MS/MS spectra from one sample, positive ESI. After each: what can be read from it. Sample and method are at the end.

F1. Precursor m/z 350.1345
175.087 Th / 10000 <C10H11N2O+> | 158.060 Th / 5029 <C10H8NO+> | 203.082 Th / 4182 <C11H11N2O2+> | 130.065 Th / 3191 <C9H8N+> | 221.093 Th / 3071 <C11H13N2O3+> | 157.076 Th / 3035 <C10H9N2+> | 84.045 Th / 2661 <C4H6NO+> | 204.065 Th / 1240 | 132.044 Th / 1101 <C8H6NO+> | 159.092 Th / 903 <C10H11N2+> | 130.050 Th / 673 <C5H8NO3+> | 186.055 Th / 460 <C11H8NO2+> | 148.076 Th / 395 | 241.099 Th / 349 | 332.125 Th / 338 | 225.102 Th / 286 | 185.070 Th / 268 | 266.156 Th / 254 | 129.066 Th / 251 | 341.755 Th / 247 | 94.066 Th / 242 | 176.073 Th / 233
Result: Likely formula C16H19N3O6 ([M+H]+, ion C16H20N3O6+). Class: Carboxylic acids and derivatives. Confidence 0.98. Elutes at 2.0 min.
Ranked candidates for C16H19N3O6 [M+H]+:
NC(CCC(=O)NC(CC1C(=O)Nc2ccccc21)C(=O)O)C(=O)O (in silico) (0.14)
something else (0.86)

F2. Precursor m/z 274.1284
170.081 Th / 10000 <C8H12NO3+> | 188.092 Th / 6138 <C8H14NO4+ (C4H6O2 lost)> | 58.066 Th / 6108 <C3H8N+> | 116.107 Th / 5342 <C6H14NO+> | 85.029 Th / 2910 <C4H5O2+> | 274.127 Th / 2800 <C12H20NO6+ (precursor)> | 228.122 Th / 2380 | 214.071 Th / 2201 <C9H12NO5+ (C3H8O lost)> | 142.050 Th / 1187 <C6H8NO3+> | 56.050 Th / 992 <C3H6N+> | 168.065 Th / 966 <C8H10NO3+> | 142.086 Th / 961 <C7H12NO2+> | 102.055 Th / 784 <C4H8NO2+> | 225.020 Th / 469 | 156.065 Th / 457 <C7H10NO3+> | 74.061 Th / 415 <C3H8NO+> | 84.045 Th / 410 <C4H6NO+> | 186.078 Th / 378 | 130.049 Th / 376 | 131.034 Th / 346 | 140.070 Th / 337 | 161.987 Th / 316
Result: Composition C12H20NO6+; not identified further. Class: Carboxylic acids and derivatives. Confidence 0.96. Elutes at 1.9 min.

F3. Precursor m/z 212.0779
151.061 Th / 10000 <C6H7N4O+ (CH3NO2 lost)> | 168.088 Th / 9341 <C6H10N5O+ (CO2 lost)> | 153.065 Th / 2720 | 126.066 Th / 2507 <C5H8N3O+ (C2H2N2O2 lost)> | 136.062 Th / 1561 <C5H6N5+ (C2H4O3 lost)> | 60.056 Th / 1296 | 152.057 Th / 1060 <C5H6N5O+ (C2H4O2 lost)> | 190.986 Th / 857 | 111.043 Th / 709 | 109.051 Th / 672 <C4H5N4+> | 84.045 Th / 548 <C4H6NO+> | 188.925 Th / 547 | 136.038 Th / 509 | 55.019 Th / 438 <C3H3O+> | 193.931 Th / 403 | 127.062 Th / 390 | 212.078 Th / 363 <C7H10N5O3+ (precursor)> | 171.040 Th / 306 | 137.047 Th / 281 | 141.831 Th / 275 | 180.053 Th / 275 | 74.918 Th / 227
Result: Likely formula C7H9N5O3 ([M+H]+, ion C7H10N5O3+). Confidence 0.92. Elutes at 1.8 min.

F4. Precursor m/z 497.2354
187.108 Th / 10000 <C8H15N2O3+> | 70.066 Th / 8687 <C4H8N+> | 240.098 Th / 1666 <C10H14N3O4+> | 129.066 Th / 1541 <C5H9N2O2+> | 217.989 Th / 1050 | 84.045 Th / 960 <C4H6NO+> | 258.145 Th / 636 <C11H20N3O4+> | 212.105 Th / 594 | 169.097 Th / 578 <C8H13N2O2+> | 141.102 Th / 555 <C7H13N2O+> | 195.077 Th / 392 | 311.135 Th / 373 | 156.102 Th / 362 | 485.001 Th / 261 | 303.345 Th / 253 | 453.522 Th / 244 | 303.742 Th / 222 | 138.981 Th / 221
Result: Likely formula C21H32N6O8 ([M+H]+, ion C21H33N6O8+). Class: Polypeptides. Confidence 0.98. Elutes at 1.7 min.
Ranked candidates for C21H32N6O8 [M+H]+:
CC(NC(=O)C1CCCN1C(=O)C(C)NC(=O)C(CCC(N)=O)NC(=O)C1CCC(=O)N1)C(=O)O (in silico) (0.22)
something else (0.78)

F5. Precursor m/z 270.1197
252.109 Th / 10000 <C10H14N5O3+ (H2O lost)> | 214.094 Th / 3901 <C7H12N5O3+ (C3H4O lost)> | 192.088 Th / 3408 <C8H10N5O+ (C2H6O3 lost)> | 154.072 Th / 2444 <C5H8N5O+> | 253.094 Th / 671 <C10H13N4O4+ (NH3 lost)> | 182.067 Th / 411 <C6H8N5O2+ (C4H8O2 lost)> | 252.079 Th / 334 | 224.078 Th / 279 | 125.046 Th / 270 | 141.063 Th / 250 | 220.084 Th / 235
Result: Likely formula C10H15N5O4 ([M+H]+, ion C10H16N5O4+). Confidence 0.94. Elutes at 1.5 min.

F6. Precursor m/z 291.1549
116.107 Th / 10000 <C6H14NO+> | 162.112 Th / 9116 <C7H16NO3+> | 102.055 Th / 6392 <C4H8NO2+> | 58.066 Th / 5615 <C3H8N+> | 84.045 Th / 5366 <C4H6NO+> | 74.061 Th / 1860 <C3H8NO+> | 170.081 Th / 1775 <C8H12NO3+> | 130.050 Th / 1477 <C5H8NO3+> | 56.050 Th / 1259 <C3H6N+> | 231.098 Th / 1004 <C9H15N2O5+ (C3H8O lost)> | 185.092 Th / 955 <C8H13N2O3+> | 168.066 Th / 784 | 214.071 Th / 577 <C9H12NO5+ (C3H11NO lost)> | 274.128 Th / 522 <C12H20NO6+ (NH3 lost)> | 74.024 Th / 521 <C2H4NO2+> | 188.092 Th / 448 <C8H14NO4+> | 140.071 Th / 373 | 228.123 Th / 343 | 155.081 Th / 290 | 291.154 Th / 271 <C12H23N2O6+ (precursor)> | 101.024 Th / 258 | 167.082 Th / 232
Result: Likely formula C12H22N2O6 ([M+H]+, ion C12H23N2O6+). Confidence 0.99. Elutes at 2.0 min.
Ranked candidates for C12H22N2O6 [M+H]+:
CCCOCCC(NC(=O)CCC(N)C(=O)O)C(=O)O (in silico) (0.16)
something else (0.84)

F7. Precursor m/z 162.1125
102.055 Th / 10000 <C4H8NO2+ (C3H8O lost)> | 58.066 Th / 9351 <C3H8N+> | 116.107 Th / 6431 <C6H14NO+ (CH2O2 lost)> | 74.061 Th / 5640 <C3H8NO+ (C4H8O2 lost)> | 56.050 Th / 5439 <C3H6N+> | 74.024 Th / 2991 <C2H4NO2+ (C5H12O lost)> | 138.986 Th / 1633 | 84.045 Th / 1567 <C4H6NO+ (C3H10O2 lost)> | 162.113 Th / 1433 <C7H16NO3+ (precursor)> | 115.970 Th / 659 | 139.982 Th / 634 | 79.949 Th / 558 | 85.029 Th / 392 | 116.966 Th / 258 | 73.065 Th / 237 | 55.055 Th / 230
Result: Composition C7H16NO3+; not identified further. Class: Carboxylic acids and derivatives. Confidence 1.00. Elutes at 2.0 min.

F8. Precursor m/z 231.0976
231.098 Th / 10000 <C9H15N2O5+ (precursor)> | 185.092 Th / 8486 <C8H13N2O3+ (CH2O2 lost)> | 155.081 Th / 3430 <C7H11N2O2+ (C2H4O3 lost)> | 168.065 Th / 3188 <C8H10NO3+ (CH5NO2 lost)> | 214.071 Th / 3130 <C9H12NO5+ (NH3 lost)> | 102.055 Th / 1796 <C4H8NO2+> | 74.061 Th / 1692 <C3H8NO+> | 167.082 Th / 1624 <C8H11N2O2+ (CH2O2 + H2O lost)> | 84.045 Th / 1456 <C4H6NO+> | 56.050 Th / 1199 <C3H6N+> | 130.050 Th / 1108 <C5H8NO3+> | 109.076 Th / 953 <C6H9N2+> | 213.087 Th / 796 <C9H13N2O4+ (H2O lost)> | 221.007 Th / 580 | 186.076 Th / 541 <C8H12NO4+ (CH3NO lost)> | 139.087 Th / 519 <C7H11N2O+ (C2H4O4 lost)> | 140.071 Th / 478 <C7H10NO2+ (C2H5NO3 lost)> | 121.075 Th / 298 | 120.065 Th / 273 | 110.059 Th / 266 | 147.123 Th / 234 | 71.102 Th / 231
Result: Composition C9H15N2O5+; not identified further. Class: Carboxylic acids and derivatives. Confidence 0.99. Elutes at 1.9 min.

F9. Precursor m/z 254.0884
236.078 Th / 10000 <C9H10N5O3+ (H2O lost)> | 254.089 Th / 7808 <C9H12N5O4+ (precursor)> | 193.072 Th / 5693 <C8H9N4O2+ (CH3NO2 lost)> | 175.061 Th / 3545 <C8H7N4O+ (CH5NO3 lost)> | 180.051 Th / 2681 <C6H6N5O2+ (C3H6O2 lost)> | 120.056 Th / 2139 <C6H6N3+> | 168.077 Th / 1748 <C7H10N3O2+ (C2H2N2O2 lost)> | 57.034 Th / 1366 <C3H5O+> | 86.035 Th / 1284 | 126.054 Th / 1215 <C4H6N4O+•> | 141.066 Th / 1062 <C6H9N2O2+> | 137.046 Th / 1051 <C5H5N4O+> | 197.055 Th / 1009 <C6H7N5O3+•> | 112.051 Th / 885 <C4H6N3O+> | 148.051 Th / 761 <C7H6N3O+> | 170.067 Th / 671 <C5H8N5O2+ (C4H4O2 lost)> | 236.104 Th / 641 | 163.025 Th / 616 | 156.051 Th / 545 | 169.060 Th / 464 <C7H9N2O3+ (C2H3N3O lost)> | 85.029 Th / 446 <C4H5O2+> | 157.966 Th / 378
Result: Likely formula C9H11N5O4 ([M+H]+, ion C9H12N5O4+). Class: Pteridines and derivatives. Confidence 0.99. Elutes at 1.5 min.
Ranked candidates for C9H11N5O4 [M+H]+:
CCC(=O)C1=Nc2c([nH]c(N)nc2=O)N(O)C1O (in silico) (0.07)
CC(O)C(O)C1=NC2=NC(=N)NC(=O)C2NC1=O (0.04)
CC(O)C(=O)C1=Nc2c([nH]c(N)nc2=O)NC1O (in silico) (0.04)
something else (0.85)

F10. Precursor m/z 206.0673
206.067 Th / 10000 <C8H8N5O2+ (precursor)> | 163.061 Th / 1428 <C7H7N4O+ (HNCO lost)> | 161.046 Th / 1285 <C7H5N4O+ (CH3NO lost)> | 188.057 Th / 759 <C8H6N5O+ (H2O lost)> | 145.051 Th / 350 <C7H5N4+ (CH3NO2 lost)> | 178.072 Th / 296 <C7H8N5O+ (CO lost)> | 120.056 Th / 262 <C6H6N3+ (C2H2N2O2 lost)> | 138.066 Th / 250 <C6H8N3O+ (C2N2O lost)> | 189.041 Th / 144 <C8H5N4O2+ (NH3 lost)> | 179.056 Th / 133 <C7H7N4O2+ (HCN lost)> | 154.061 Th / 84 | 136.051 Th / 77 <C6H6N3O+ (C2H2N2O lost)> | 164.059 Th / 75 | 164.043 Th / 57 | 146.035 Th / 53
Result: Composition C8H8N5O2+; not identified further. Confidence 1.00. Elutes at 2.1 min.

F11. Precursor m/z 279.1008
104.053 Th / 10000 <C4H10NS+> | 150.058 Th / 8101 <C5H12NO2S+> | 133.032 Th / 7798 <C5H9O2S+ (piece *C(CCSC)C(=O)O)> | 84.045 Th / 6665 <C4H6NO+> | 56.050 Th / 2793 <C3H6N+> | 130.050 Th / 2209 <C5H8NO3+> | 168.065 Th / 1216 <C8H10NO3+> | 102.055 Th / 1180 <C4H8NO2+ (piece *CCC(N)C(=O)O)> | 216.069 Th / 1030 <C9H14NO3S+ (CH5NO2 lost)> | 61.011 Th / 1011 <C2H5S+> | 262.074 Th / 632 <C10H16NO5S+ (NH3 lost)> | 170.063 Th / 432 <C8H12NOS+> | 279.101 Th / 388 <C10H19N2O5S+ (precursor)> | 122.060 Th / 361 <C7H8NO+> | 87.027 Th / 328 <C4H7S+> | 131.016 Th / 259 <C5H7O2S+>
Result: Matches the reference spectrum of gamma-Glutamylmethionine. Formula C10H18N2O5S, ion [M+H]+, structure CSCCC(N=C(O)CCC(N)C(=O)O)C(=O)O. (Organic acids and derivatives > Carboxylic acids and derivatives). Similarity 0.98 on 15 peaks. Elutes at 1.4 min.

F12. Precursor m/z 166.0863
120.081 Th / 10000 <C8H10N+ (CH2O2 lost)> | 118.087 Th / 1395 | 103.055 Th / 396 | 131.049 Th / 317 | 166.088 Th / 225 <C9H12NO2+ (precursor)> | 107.049 Th / 216
Result: Composition C9H12NO2+; not identified further. Confidence 1.00. Elutes at 1.5 min.

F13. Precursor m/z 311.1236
136.076 Th / 10000 <C8H10NO+ tyrosine immonium> | 165.055 Th / 9780 <C9H9O3+ (piece *C(Cc1ccc(O)cc1)C(=O)O)> | 182.081 Th / 4858 <C9H12NO3+ (piece *NC(Cc1ccc(O)cc1)C(=O)O)> | 84.045 Th / 4600 <C4H6NO+> | 123.044 Th / 2866 <C7H7O2+> | 147.044 Th / 1896 <C9H7O2+> | 130.050 Th / 1633 <C5H8NO3+ (piece *C(=O)CCC(N)C(=O)O)> | 202.086 Th / 1573 <C12H12NO2+> | 119.049 Th / 1436 <C8H7O+> | 248.092 Th / 981 <C13H14NO4+ (CH5NO2 lost)> | 294.097 Th / 830 <C14H16NO6+ (NH3 lost)> | 91.055 Th / 201 <C7H7+ benzyl/tropylium>
Result: Level 2: Glutamyltyrosine | C14H18N2O6 | [M+H]+ | NC(CCC(=O)NC(Cc1ccc(O)cc1)C(=O)O)C(=O)O. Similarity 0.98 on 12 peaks. Elutes at 1.6 min.

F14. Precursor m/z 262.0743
104.053 Th / 10000 <C4H10NS+> | 56.050 Th / 4712 <C3H6N+> | 61.011 Th / 3518 <C2H5S+> | 133.032 Th / 3298 <C5H9O2S+> | 168.066 Th / 2134 <C8H10NO3+ (C2H6O2S lost)> | 216.069 Th / 2109 <C9H14NO3S+ (CH2O2 lost)> | 85.029 Th / 2025 <C4H5O2+> | 262.073 Th / 1221 <C10H16NO5S+ (precursor)> | 87.027 Th / 701 <C4H7S+> | 130.050 Th / 644 <C5H8NO3+> | 131.034 Th / 413 <C5H7O4+> | 186.076 Th / 250 | 142.050 Th / 228
Result: Composition C10H16NO5S+; not identified further. Class: Carboxylic acids and derivatives. Confidence 0.99. Elutes at 1.4 min.
Ranked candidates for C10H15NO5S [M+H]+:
CSCCC(NC(=O)C1CCC(=O)O1)C(=O)O (in silico) (0.05)
CSCCC(NC(=O)C1=COCCO1)C(=O)O (0.05)
CSCCC(NC(=O)CCC(=O)C=O)C(=O)O (in silico) (0.04)
something else (0.86)

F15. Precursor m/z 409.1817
72.081 Th / 10000 <C4H10N+> | 118.087 Th / 9634 <C5H12NO2+> | 184.097 Th / 6753 <C9H14NO3+> | 230.102 Th / 4448 <C10H16NO5+> | 247.128 Th / 4075 | 208.061 Th / 2537 <C10H10NO4+> | 84.045 Th / 2377 <C4H6NO+> | 126.055 Th / 2357 <C6H8NO2+> | 85.029 Th / 1975 <C4H5O2+> | 130.050 Th / 1655 <C5H8NO3+> | 81.034 Th / 1268 <C5H5O+> | 325.139 Th / 1254 | 97.029 Th / 1144 <C5H5O2+> | 140.108 Th / 1134 <C8H14NO+> | 238.071 Th / 994 | 172.061 Th / 986 <C7H10NO4+> | 98.060 Th / 939 <C5H8NO+> | 156.102 Th / 850 <C8H14NO2+> | 256.081 Th / 776 | 192.065 Th / 714 <C10H10NO3+> | 194.082 Th / 644 <C10H12NO3+> | 186.112 Th / 637 <C9H16NO3+>
Result: Likely formula C16H28N2O10 ([M+H]+, ion C16H29N2O10+). Class: Carboxylic acids and derivatives. Confidence 0.97. Elutes at 1.5 min.

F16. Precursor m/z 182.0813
136.076 Th / 10000 <C8H10NO+ (CH2O2 lost)> | 123.044 Th / 4453 <C7H7O2+ (C2H5NO lost)> | 165.055 Th / 3242 <C9H9O3+ (NH3 lost)> | 119.049 Th / 2725 <C8H7O+ (CH5NO2 lost)> | 147.044 Th / 1903 <C9H7O2+ (H2O + NH3 lost)> | 91.055 Th / 1033 <C7H7+ (C2H5NO3 lost)> | 95.050 Th / 368 <C6H7O+ (C3H5NO2 lost)> | 182.082 Th / 324 <C9H12NO3+ (precursor)> | 139.982 Th / 226
Result: [M+H]+ of Tyrosine (C9H11NO3); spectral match. NC(Cc1ccc(O)cc1)C(=O)O A positional isomer or stereoisomer could give the same spectrum. Belongs to Organic acids and derivatives / Carboxylic acids and derivatives. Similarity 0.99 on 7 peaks. Elutes at 1.7 min.

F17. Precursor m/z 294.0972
248.092 Th / 10000 <C13H14NO4+ (CH2O2 lost)> | 123.044 Th / 9482 <C7H7O2+> | 165.055 Th / 9238 <C9H9O3+> | 130.050 Th / 7261 <C5H8NO3+> | 147.044 Th / 5298 <C9H7O2+> | 119.049 Th / 4963 <C8H7O+> | 294.097 Th / 4653 <C14H16NO6+ (precursor)> | 202.086 Th / 2976 <C12H12NO2+ (C2H4O4 lost)> | 136.076 Th / 2388 | 95.049 Th / 668 | 85.029 Th / 587 | 84.045 Th / 514 <C4H6NO+> | 137.079 Th / 508 | 91.055 Th / 397 | 102.055 Th / 389 | 137.059 Th / 312 | 121.065 Th / 310 | 107.050 Th / 303 | 222.254 Th / 301 | 103.054 Th / 288 | 220.097 Th / 287 <C12H14NO3+ (C2H2O3 lost)> | 185.059 Th / 235
Result: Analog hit: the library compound | O=C(O)C1CCCN1C(Cc1ccc(O)cc1)C(=O)O | [M+H]+ | delta +13.9793 | +O -H2. Likely C14H15NO6, observed as [M+H]+. Likely change: CH2 oxidized to a carbonyl. The formula is firmer than the structure. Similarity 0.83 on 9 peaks. Elutes at 1.7 min.

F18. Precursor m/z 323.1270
56.050 Th / 10000 <C3H6N+> | 177.058 Th / 7402 <C7H13O3S+> | 194.084 Th / 6108 <C7H16NO3S+> | 84.045 Th / 4995 <C4H6NO+> | 102.055 Th / 1920 <C4H8NO2+> | 131.053 Th / 1426 <C6H11OS+> | 130.050 Th / 1334 <C5H8NO3+> | 148.079 Th / 1315 <C6H14NOS+> | 168.065 Th / 1230 <C8H10NO3+> | 105.037 Th / 776 <C4H9OS+> | 73.011 Th / 707 <C3H5S+> | 61.011 Th / 590 <C2H5S+> | 323.129 Th / 429 <C12H23N2O6S+ (precursor)> | 170.081 Th / 417 <C8H12NO3+> | 305.061 Th / 399 | 119.016 Th / 396 | 260.095 Th / 378 | 223.183 Th / 368 | 74.061 Th / 358 | 194.022 Th / 352 | 306.102 Th / 331 | 194.064 Th / 305
Result: Likely formula C12H22N2O6S ([M+H]+, ion C12H23N2O6S+). Class: Carboxylic acids and derivatives. Confidence 0.99. Elutes at 1.4 min.
Ranked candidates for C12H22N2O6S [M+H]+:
NC(CCC(=O)NC(CCSCCCO)C(=O)O)C(=O)O (in silico) (0.19)
something else (0.81)

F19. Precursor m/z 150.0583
56.050 Th / 10000 <C3H6N+ (C2H6O2S lost)> | 104.053 Th / 8691 <C4H10NS+ (CH2O2 lost)> | 133.032 Th / 5151 <C5H9O2S+ (NH3 lost)> | 61.011 Th / 4312 <C2H5S+ (C3H7NO2 lost)> | 102.055 Th / 2421 <C4H8NO2+ (CH4S lost)> | 87.027 Th / 1179 <C4H7S+ (CH5NO2 lost)> | 74.061 Th / 774 <C3H8NO+ (C2H4OS lost)> | 150.058 Th / 672 <C5H12NO2S+ (precursor)> | 74.024 Th / 581 <C2H4NO2+ (C3H8S lost)> | 85.029 Th / 339 <C4H5O2+ (CH7NS lost)> | 84.045 Th / 264 <C4H6NO+ (CH6OS lost)> | 105.963 Th / 227 | 116.966 Th / 225
Result: Putatively Methionine (C5H11NO2S, [M+H]+): CSCCC(N)C(=O)O. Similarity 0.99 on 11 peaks. Elutes at 1.4 min.

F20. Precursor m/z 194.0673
194.067 Th / 10000 <C7H8N5O2+ (precursor)> | 167.056 Th / 1639 <C6H7N4O2+ (HCN lost)> | 177.041 Th / 1069 <C7H5N4O2+ (NH3 lost)> | 166.072 Th / 460 <C6H8N5O+ (CO lost)> | 149.046 Th / 303 <C6H5N4O+ (CH3NO lost)> | 122.035 Th / 270 <C5H4N3O+ (C2H4N2O lost)> | 179.044 Th / 135 | 124.051 Th / 71 <C5H6N3O+ (C2H2N2O lost)> | 176.057 Th / 60 | 151.049 Th / 52
Result: Likely formula C7H7N5O2 ([M+H]+, ion C7H8N5O2+). Class: Pteridines and derivatives. Confidence 1.00. Elutes at 1.7 min.
Ranked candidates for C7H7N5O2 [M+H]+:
6-(hydroxymethyl)-2-imino-1H-pteridin-4-ol, N=c1nc(O)c2nc(CO)cnc2[nH]1 (0.43)
2-amino-3-methyl-5H-pteridine-4,6-dione, Cn1c(N)nc2ncc(=O)[nH]c2c1=O (0.08)
2-amino-7-methyl-3,5-dihydropteridine-4,6-dione, Cc1nc2[nH]c(=N)nc(O)c2[nH]c1=O (0.05)
2-amino-3-methyl-8H-pteridine-4,7-dione, Cn1c(N)nc2[nH]c(=O)cnc2c1=O (0.03)
something else (0.41)

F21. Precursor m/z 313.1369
184.094 Th / 10000 <C7H15NNaO3+> | 152.032 Th / 3022 <C5H7NNaO3+> | 313.136 Th / 2284 <C12H22N2NaO6+ (precursor)> | 295.126 Th / 1649 | 268.116 Th / 1334 <C11H19NNaO5+ (CH3NO lost)> | 138.089 Th / 797 <C6H13NNaO+> | 170.042 Th / 697 <C5H9NNaO4+> | 296.110 Th / 417 | 277.116 Th / 404 | 206.115 Th / 339 | 224.276 Th / 227 | 251.141 Th / 223 | 153.015 Th / 219 | 51.935 Th / 216 | 250.105 Th / 210
Result: Likely formula C12H22N2O6 ([M+Na]+, ion C12H22N2NaO6+). Class: Carboxylic acids and derivatives. Confidence 0.97. Elutes at 2.0 min.

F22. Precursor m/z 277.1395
84.045 Th / 10000 <C4H6NO+> | 102.092 Th / 6309 <C5H12NO+> | 148.097 Th / 5674 <C6H14NO3+> | 102.055 Th / 4307 <C4H8NO2+> | 130.050 Th / 3726 <C5H8NO3+> | 58.066 Th / 2446 | 148.060 Th / 1947 | 241.081 Th / 1028 | 74.061 Th / 836 | 170.081 Th / 827 | 56.050 Th / 719 <C3H6N+> | 213.087 Th / 526 | 195.076 Th / 430 | 231.099 Th / 400 | 214.107 Th / 364 <C10H16NO4+ (CH5NO2 lost)> | 185.092 Th / 329 | 168.066 Th / 324 | 259.093 Th / 323 | 260.113 Th / 309 <C11H18NO6+ (NH3 lost)> | 74.024 Th / 308 | 86.097 Th / 293 | 167.081 Th / 241
Result: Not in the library, but it fragments like Gamma-Glutamylalanine (CC(NC(=O)CCC(N)C(=O)O)C(=O)O) offset by +58.0419 = +C3H6O. Likely C11H20N2O6, observed as [M+H]+. The scaffold is a hypothesis. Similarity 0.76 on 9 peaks. Elutes at 1.8 min.

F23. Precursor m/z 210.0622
167.057 Th / 10000 <C6H7N4O2+ (HNCO lost)> | 210.062 Th / 6021 <C7H8N5O3+ (precursor)> | 182.067 Th / 1067 <C6H8N5O2+ (CO lost)> | 193.036 Th / 746 <C7H5N4O3+ (NH3 lost)> | 142.061 Th / 732 <C5H8N3O2+ (C2N2O lost)> | 114.066 Th / 643 <C4H8N3O+ (C3N2O2 lost)> | 139.061 Th / 542 <C5H7N4O+ (C2HNO2 lost)> | 152.033 Th / 384 | 140.046 Th / 260
Result: Likely formula C7H7N5O3 ([M+H]+, ion C7H8N5O3+). Class: Pteridines and derivatives. Confidence 0.98. Elutes at 1.4 min.

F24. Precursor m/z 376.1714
72.081 Th / 10000 <C4H10N+> | 118.087 Th / 7842 <C5H12NO2+> | 184.097 Th / 4229 <C9H14NO3+> | 84.045 Th / 3535 <C4H6NO+> | 247.129 Th / 2330 <C10H19N2O5+> | 130.050 Th / 2170 <C5H8NO3+> | 230.102 Th / 1873 <C10H16NO5+> | 156.102 Th / 948 <C8H14NO2+> | 102.055 Th / 610 <C4H8NO2+> | 168.066 Th / 490 <C8H10NO3+> | 241.082 Th / 391 | 242.065 Th / 346 | 195.076 Th / 345 | 217.232 Th / 340 | 196.060 Th / 264 | 55.055 Th / 252 | 229.119 Th / 226
Result: Likely formula C15H25N3O8 ([M+H]+, ion C15H26N3O8+). Class: Carboxylic acids and derivatives. Confidence 0.99. Elutes at 1.7 min.
Ranked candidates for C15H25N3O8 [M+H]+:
CC(C)C(NC(=O)CCC(NC(=O)CCC(N)C(=O)O)C(=O)O)C(=O)O (in silico) (0.19)
something else (0.81)

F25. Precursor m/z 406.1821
148.097 Th / 10000 <C6H14NO3+> | 102.092 Th / 6465 <C5H12NO+> | 102.055 Th / 3213 <C4H8NO2+> | 84.045 Th / 2708 <C4H6NO+> | 130.050 Th / 2153 <C5H8NO3+> | 170.081 Th / 1768 <C8H12NO3+> | 58.066 Th / 1754 <C3H8N+> | 168.066 Th / 1229 <C8H10NO3+> | 277.139 Th / 1083 | 241.082 Th / 634 <C10H13N2O5+> | 231.097 Th / 561 | 74.060 Th / 494 <C3H8NO+> | 260.113 Th / 485 <C11H18NO6+> | 56.050 Th / 464 <C3H6N+> | 214.106 Th / 420 | 185.093 Th / 380 | 140.070 Th / 335 | 214.071 Th / 332 | 195.077 Th / 329 | 148.061 Th / 320 | 86.060 Th / 277 | 213.086 Th / 249
Result: Likely formula C16H27N3O9 ([M+H]+, ion C16H28N3O9+). Confidence 0.97. Elutes at 1.5 min.

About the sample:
Organism: Synechococcus elongatus PCC 7942
Acquired on: Q Exactive HF
Extract: methanol-water (4:1)
Material: cell pellet
Method: C18 reverse phase, positive ESI, Q Exactive HF
Study: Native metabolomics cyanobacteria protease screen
